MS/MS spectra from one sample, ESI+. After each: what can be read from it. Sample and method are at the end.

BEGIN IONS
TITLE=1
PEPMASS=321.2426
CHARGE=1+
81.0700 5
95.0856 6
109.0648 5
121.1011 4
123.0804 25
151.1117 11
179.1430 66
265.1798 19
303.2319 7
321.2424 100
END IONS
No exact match. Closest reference: FA 18:3;O ([M+H]+ 295.2268), shifted by +26.0157 (+C2H2). Ion C20H33O3+, neutral C20H32O3. The formula is firmer than the structure. Retention 384 s.
Assigned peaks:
- m/z 81.0700 C6H9+
- m/z 95.0856 C7H11+
- m/z 109.0648 C7H9O+
- m/z 121.1011 C9H13+
- m/z 123.0804 C8H11O+
- m/z 151.1117 C10H15O+
- m/z 179.1430 C12H19O+
- m/z 303.2319 C20H31O2+ loss of H2O
- m/z 321.2424 C20H33O3+ (precursor)

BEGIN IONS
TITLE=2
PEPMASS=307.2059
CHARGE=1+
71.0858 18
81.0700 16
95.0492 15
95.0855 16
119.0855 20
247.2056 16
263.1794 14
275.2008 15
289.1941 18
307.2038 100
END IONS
Best ion formula, uncertain: C22H27O+. Confidence 0.68. Retention 383 s.
Assigned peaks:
- m/z 71.0858 C5H11+
- m/z 81.0700 C6H9+
- m/z 95.0492 C6H7O+
- m/z 95.0855 C7H11+
- m/z 119.0855 C9H11+
- m/z 263.1794 C20H23+ loss of C2H4O
- m/z 289.1941 C22H25+ loss of H2O
- m/z 307.2038 C22H27O+ (precursor)

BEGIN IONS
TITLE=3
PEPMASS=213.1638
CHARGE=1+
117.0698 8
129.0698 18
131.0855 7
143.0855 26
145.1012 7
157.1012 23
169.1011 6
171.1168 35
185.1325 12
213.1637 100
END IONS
Ion formula C16H21+; adduct and structure open. Confidence 1.00. Retention 389 s.
Assigned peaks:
- m/z 117.0698 C9H9+ loss of C7H12
- m/z 129.0698 C10H9+ loss of C6H12
- m/z 131.0855 C10H11+ loss of C6H10
- m/z 143.0855 C11H11+ loss of C5H10
- m/z 145.1012 C11H13+ loss of C5H8
- m/z 157.1012 C12H13+ loss of C4H8
- m/z 169.1011 C13H13+ loss of C3H8
- m/z 171.1168 C13H15+ loss of C3H6
- m/z 185.1325 C14H17+ loss of C2H4
- m/z 213.1637 C16H21+ (precursor)

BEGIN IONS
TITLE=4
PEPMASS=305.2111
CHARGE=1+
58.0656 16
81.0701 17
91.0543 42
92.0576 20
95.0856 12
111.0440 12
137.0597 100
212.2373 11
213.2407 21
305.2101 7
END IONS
Ion formula C19H29O3+; adduct and structure open. Confidence 0.99. Retention 391 s.
Assigned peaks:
- m/z 81.0701 C6H9+
- m/z 91.0543 C7H7+
- m/z 95.0856 C7H11+
- m/z 111.0440 C6H7O2+
- m/z 137.0597 C8H9O2+
- m/z 305.2101 C19H29O3+ (precursor)

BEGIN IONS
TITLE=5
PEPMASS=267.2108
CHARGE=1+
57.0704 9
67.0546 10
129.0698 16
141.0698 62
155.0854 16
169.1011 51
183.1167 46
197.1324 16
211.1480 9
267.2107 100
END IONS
Ion formula C20H27+; adduct and structure open. Confidence 0.98. Retention 386 s.
Assigned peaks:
- m/z 57.0704 C4H9+
- m/z 67.0546 C5H7+
- m/z 129.0698 C10H9+
- m/z 141.0698 C11H9+
- m/z 155.0854 C12H11+
- m/z 169.1011 C13H13+ loss of C7H14
- m/z 183.1167 C14H15+ loss of C6H12
- m/z 197.1324 C15H17+ loss of C5H10
- m/z 211.1480 C16H19+ loss of C4H8
- m/z 267.2107 C20H27+ (precursor)

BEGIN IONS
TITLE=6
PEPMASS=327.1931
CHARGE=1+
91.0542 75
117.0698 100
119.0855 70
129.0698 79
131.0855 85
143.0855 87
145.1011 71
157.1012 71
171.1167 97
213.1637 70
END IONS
Ion formula C19H28NaO3+; adduct and structure open. Another ion of the same compound would help confirm this. Confidence 0.98. Retention 388 s.
Assigned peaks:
- m/z 91.0542 C7H7+
- m/z 117.0698 C9H9+
- m/z 119.0855 C9H11+
- m/z 129.0698 C10H9+
- m/z 131.0855 C10H11+
- m/z 143.0855 C11H11+
- m/z 145.1011 C11H13+
- m/z 157.1012 C12H13+
- m/z 171.1167 C13H15+
- m/z 213.1637 C16H21+

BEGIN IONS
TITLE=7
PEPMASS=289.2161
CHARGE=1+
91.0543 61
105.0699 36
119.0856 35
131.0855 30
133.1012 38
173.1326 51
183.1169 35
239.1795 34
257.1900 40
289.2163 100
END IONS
Ion formula C19H29O2+; adduct and structure open. Confidence 1.00. Retention 395 s.
Assigned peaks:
- m/z 91.0543 C7H7+
- m/z 105.0699 C8H9+
- m/z 119.0856 C9H11+
- m/z 131.0855 C10H11+
- m/z 133.1012 C10H13+
- m/z 173.1326 C13H17+
- m/z 239.1795 C18H23+ loss of CH6O2
- m/z 257.1900 C18H25O+ loss of CH4O
- m/z 289.2163 C19H29O2+ (precursor)

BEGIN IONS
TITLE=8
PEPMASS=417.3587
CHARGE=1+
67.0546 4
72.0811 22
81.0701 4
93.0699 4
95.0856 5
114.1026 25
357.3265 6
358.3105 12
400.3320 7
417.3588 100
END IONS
C25H45N4O+; most likely C25H44N4O as [M+H]+. No structure assigned. Confidence 0.92. Retention 390 s.
Assigned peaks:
- m/z 67.0546 C5H7+
- m/z 72.0811 C4H10N+
- m/z 81.0701 C6H9+
- m/z 93.0699 C7H9+
- m/z 95.0856 C7H11+
- m/z 114.1026 C5H12N3+
- m/z 357.3265 C24H41N2+ loss of CH4N2O
- m/z 358.3105 C24H40NO+ loss of CH5N3
- m/z 400.3320 C25H42N3O+ loss of NH3
- m/z 417.3588 C25H45N4O+ (precursor)

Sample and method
Source given for the study: environmental samples
Acquired on: Q Exactive
Method: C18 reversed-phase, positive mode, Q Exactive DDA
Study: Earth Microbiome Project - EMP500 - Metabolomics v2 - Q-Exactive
